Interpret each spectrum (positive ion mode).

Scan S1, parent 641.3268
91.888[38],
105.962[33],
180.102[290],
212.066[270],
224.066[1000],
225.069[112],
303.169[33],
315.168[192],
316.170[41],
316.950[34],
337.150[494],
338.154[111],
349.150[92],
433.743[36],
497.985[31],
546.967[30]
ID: No confident match or formula. Retention 4.5 min.

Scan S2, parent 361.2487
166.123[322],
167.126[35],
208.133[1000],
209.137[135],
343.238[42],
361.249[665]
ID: Best ion formula, uncertain: C21H33N2O3+. (p = 0.81). Retention 4.5 min.
Assigned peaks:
m/z 166.123 C10H16NO+
m/z 208.133 C12H18NO2+
m/z 343.238 C21H31N2O2+
m/z 361.249 precursor

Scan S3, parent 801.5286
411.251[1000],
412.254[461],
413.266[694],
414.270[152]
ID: Unknown. Retention 4.7 min.

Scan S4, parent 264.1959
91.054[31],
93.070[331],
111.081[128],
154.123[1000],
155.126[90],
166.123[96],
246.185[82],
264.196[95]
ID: The ion is C16H26NO2+. (p = 0.99). Retention 4.6 min.
Assigned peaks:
m/z 93.070 C7H9+
m/z 111.081 C7H11O+
m/z 154.123 C9H16NO+
m/z 166.123 C10H16NO+
m/z 246.185 C16H24NO+
m/z 264.196 precursor

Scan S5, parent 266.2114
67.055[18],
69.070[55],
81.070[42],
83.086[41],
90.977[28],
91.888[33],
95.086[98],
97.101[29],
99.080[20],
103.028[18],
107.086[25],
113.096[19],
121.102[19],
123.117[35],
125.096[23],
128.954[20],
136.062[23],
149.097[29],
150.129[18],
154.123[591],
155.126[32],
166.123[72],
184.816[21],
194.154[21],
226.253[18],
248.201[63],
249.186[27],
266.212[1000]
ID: The ion is C16H28NO2+. (p = 0.99). Retention 4.8 min.
Assigned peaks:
m/z 69.070 C5H9+
m/z 81.070 C6H9+
m/z 83.086 C6H11+
m/z 95.086 C7H11+
m/z 97.101 C7H13+
m/z 107.086 C8H11+
m/z 123.117 C9H15+
m/z 149.097 C10H13O+
m/z 154.123 C9H16NO+
m/z 166.123 C10H16NO+
m/z 248.201 C16H26NO+
m/z 249.186 C16H25O2+
m/z 266.212 precursor

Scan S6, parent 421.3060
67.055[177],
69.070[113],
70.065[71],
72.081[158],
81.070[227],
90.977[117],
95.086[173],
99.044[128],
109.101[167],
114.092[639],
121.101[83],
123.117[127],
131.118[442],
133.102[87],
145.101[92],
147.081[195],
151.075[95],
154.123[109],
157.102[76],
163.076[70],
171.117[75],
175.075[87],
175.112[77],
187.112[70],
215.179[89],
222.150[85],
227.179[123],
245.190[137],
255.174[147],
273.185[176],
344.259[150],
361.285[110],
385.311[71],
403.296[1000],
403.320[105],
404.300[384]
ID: Ion C24H41N2O4+, likely [M+H]+ of C24H40N2O4; structure open. (p = 0.80). Retention 4.5 min.
Assigned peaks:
m/z 67.055 C5H7+
m/z 69.070 C5H9+
m/z 70.065 C4H8N+
m/z 72.081 C4H10N+
m/z 81.070 C6H9+
m/z 95.086 C7H11+
m/z 99.044 C5H7O2+
m/z 109.101 C8H13+
m/z 114.092 C6H12NO+
m/z 121.101 C9H13+
m/z 123.117 C9H15+
m/z 131.118 C6H15N2O+
m/z 133.102 C10H13+
m/z 145.101 C11H13+
m/z 147.081 C10H11O+
m/z 151.075 C9H11O2+
m/z 154.123 C9H16NO+
m/z 157.102 C12H13+
m/z 163.076 C10H11O2+
m/z 171.117 C13H15+
m/z 175.075 C11H11O2+
m/z 175.112 C12H15O+
m/z 187.112 C13H15O+
m/z 215.179 C16H23+
m/z 222.150 C13H20NO2+
m/z 227.179 C17H23+
m/z 245.190 C17H25O+
m/z 273.185 C18H25O2+
m/z 344.259 C22H34NO2+
m/z 361.285 C22H37N2O2+
m/z 403.296 C24H39N2O3+

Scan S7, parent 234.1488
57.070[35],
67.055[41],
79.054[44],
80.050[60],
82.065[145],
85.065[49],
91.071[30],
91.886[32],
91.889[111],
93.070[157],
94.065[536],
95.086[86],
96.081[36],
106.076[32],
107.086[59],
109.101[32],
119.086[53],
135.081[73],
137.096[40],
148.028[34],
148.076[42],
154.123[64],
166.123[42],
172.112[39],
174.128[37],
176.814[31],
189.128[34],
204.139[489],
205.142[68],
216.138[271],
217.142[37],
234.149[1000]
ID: The ion is C14H20NO2+. (p = 0.99). Retention 4.5 min.
Assigned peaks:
m/z 57.070 C4H9+
m/z 67.055 C5H7+
m/z 79.054 C6H7+
m/z 80.050 C5H6N+
m/z 82.065 C5H8N+
m/z 85.065 C5H9O+
m/z 93.070 C7H9+
m/z 94.065 C6H8N+
m/z 95.086 C7H11+
m/z 96.081 C6H10N+
m/z 107.086 C8H11+
m/z 109.101 C8H13+
m/z 119.086 C9H11+
m/z 135.081 C9H11O+
m/z 137.096 C9H13O+
m/z 148.076 C9H10NO+
m/z 154.123 C9H16NO+
m/z 166.123 C10H16NO+
m/z 172.112 C12H14N+
m/z 174.128 C12H16N+
m/z 189.128 C13H17O+
m/z 204.139 C13H18NO+
m/z 216.138 C14H18NO+
m/z 234.149 precursor

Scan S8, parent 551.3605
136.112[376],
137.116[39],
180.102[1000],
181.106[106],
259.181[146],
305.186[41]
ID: Unassigned. Retention 4.8 min.

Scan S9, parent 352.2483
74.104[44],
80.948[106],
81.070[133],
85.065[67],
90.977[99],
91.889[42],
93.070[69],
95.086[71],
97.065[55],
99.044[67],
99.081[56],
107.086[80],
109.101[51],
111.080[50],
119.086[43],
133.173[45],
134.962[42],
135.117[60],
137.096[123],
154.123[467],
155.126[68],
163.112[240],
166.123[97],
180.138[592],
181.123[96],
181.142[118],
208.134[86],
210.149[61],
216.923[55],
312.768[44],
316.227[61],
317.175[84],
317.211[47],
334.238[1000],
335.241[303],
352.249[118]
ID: The ion is C20H34NO4+. (p = 1.00). Retention 4.6 min.
Assigned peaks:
m/z 81.070 C6H9+
m/z 85.065 C5H9O+
m/z 93.070 C7H9+
m/z 95.086 C7H11+
m/z 97.065 C6H9O+
m/z 99.044 C5H7O2+
m/z 99.081 C6H11O+
m/z 107.086 C8H11+
m/z 109.101 C8H13+
m/z 111.080 C7H11O+
m/z 119.086 C9H11+
m/z 135.117 C10H15+
m/z 137.096 C9H13O+
m/z 154.123 C9H16NO+
m/z 163.112 C11H15O+
m/z 166.123 C10H16NO+
m/z 180.138 C11H18NO+
m/z 181.123 C11H17O2+
m/z 208.134 C12H18NO2+
m/z 210.149 C12H20NO2+
m/z 316.227 C20H30NO2+
m/z 317.211 C20H29O3+
m/z 334.238 C20H32NO3+
m/z 352.249 precursor

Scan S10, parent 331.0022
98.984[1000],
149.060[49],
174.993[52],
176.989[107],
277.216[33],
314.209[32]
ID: No confident match or formula. Retention 4.6 min.

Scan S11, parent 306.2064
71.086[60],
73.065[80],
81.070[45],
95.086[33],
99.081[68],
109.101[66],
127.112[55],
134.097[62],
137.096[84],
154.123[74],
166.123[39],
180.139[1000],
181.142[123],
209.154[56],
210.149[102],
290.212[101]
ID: The ion is C18H28NO3+. (p = 0.98). Retention 4.6 min.
Assigned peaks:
m/z 71.086 C5H11+
m/z 73.065 C4H9O+
m/z 81.070 C6H9+
m/z 99.081 C6H11O+
m/z 109.101 C8H13+
m/z 127.112 C8H15O+
m/z 134.097 C9H12N+
m/z 137.096 C9H13O+
m/z 154.123 C9H16NO+
m/z 180.139 C11H18NO+
m/z 209.154 C13H21O2+
m/z 210.149 C12H20NO2+

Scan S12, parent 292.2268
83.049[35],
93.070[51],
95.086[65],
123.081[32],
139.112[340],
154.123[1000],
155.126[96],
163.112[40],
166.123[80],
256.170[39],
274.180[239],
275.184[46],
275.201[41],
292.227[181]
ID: The ion is C18H30NO2+. (p = 0.99). Retention 4.6 min.
Assigned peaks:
m/z 93.070 C7H9+
m/z 95.086 C7H11+
m/z 139.112 C9H15O+
m/z 154.123 C9H16NO+
m/z 166.123 C10H16NO+
m/z 275.201 C18H27O2+
m/z 292.227 precursor

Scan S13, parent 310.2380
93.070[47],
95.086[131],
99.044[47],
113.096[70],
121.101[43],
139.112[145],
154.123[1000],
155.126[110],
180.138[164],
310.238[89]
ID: The ion is C18H32NO3+. (p = 0.99). Retention 4.7 min.
Assigned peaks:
m/z 93.070 C7H9+
m/z 95.086 C7H11+
m/z 99.044 C5H7O2+
m/z 113.096 C7H13O+
m/z 121.101 C9H13+
m/z 139.112 C9H15O+
m/z 154.123 C9H16NO+
m/z 180.138 C11H18NO+
m/z 310.238 precursor

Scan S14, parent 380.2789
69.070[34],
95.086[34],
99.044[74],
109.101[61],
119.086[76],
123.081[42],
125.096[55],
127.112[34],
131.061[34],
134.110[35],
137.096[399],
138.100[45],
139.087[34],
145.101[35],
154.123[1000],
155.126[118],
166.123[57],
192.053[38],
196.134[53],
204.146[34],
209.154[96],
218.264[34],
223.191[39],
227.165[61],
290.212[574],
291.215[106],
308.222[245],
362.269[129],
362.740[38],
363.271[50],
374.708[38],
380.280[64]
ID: Ion C22H38NO4+, likely [M+H]+ of C22H37NO4; structure open. (p = 0.89). Retention 4.7 min.
Assigned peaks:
m/z 99.044 C5H7O2+
m/z 109.101 C8H13+
m/z 119.086 C9H11+
m/z 123.081 C8H11O+
m/z 125.096 C8H13O+
m/z 137.096 C9H13O+
m/z 154.123 C9H16NO+
m/z 166.123 C10H16NO+
m/z 196.134 C11H18NO2+
m/z 209.154 C13H21O2+
m/z 227.165 C13H23O3+
m/z 290.212 C18H28NO2+
m/z 308.222 C18H30NO3+
m/z 362.269 C22H36NO3+
m/z 380.280 precursor

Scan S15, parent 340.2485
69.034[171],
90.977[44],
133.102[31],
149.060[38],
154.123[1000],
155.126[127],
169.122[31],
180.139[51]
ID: Ion C19H34NO4+, likely [M+H]+ of C19H33NO4; structure open. (p = 0.85). Retention 4.4 min.
Assigned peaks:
m/z 69.034 C4H5O+
m/z 154.123 C9H16NO+
m/z 180.139 C11H18NO+

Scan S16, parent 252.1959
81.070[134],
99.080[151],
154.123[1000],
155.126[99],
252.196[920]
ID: The ion is C15H26NO2+. (p = 1.00). Retention 4.5 min.
Assigned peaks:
m/z 81.070 C6H9+
m/z 99.080 C6H11O+
m/z 154.123 C9H16NO+
m/z 252.196 precursor

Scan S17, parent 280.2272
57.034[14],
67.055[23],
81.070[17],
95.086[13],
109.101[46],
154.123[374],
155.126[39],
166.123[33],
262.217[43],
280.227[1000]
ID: The ion is C17H30NO2+. (p = 1.00). Retention 5.2 min.
Assigned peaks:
m/z 67.055 C5H7+
m/z 81.070 C6H9+
m/z 109.101 C8H13+
m/z 154.123 C9H16NO+
m/z 166.123 C10H16NO+
m/z 262.217 C17H28NO+
m/z 280.227 precursor

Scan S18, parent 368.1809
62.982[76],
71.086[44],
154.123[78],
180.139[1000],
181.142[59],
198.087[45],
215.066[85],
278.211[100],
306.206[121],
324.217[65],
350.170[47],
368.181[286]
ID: Not annotated. Retention 4.6 min.

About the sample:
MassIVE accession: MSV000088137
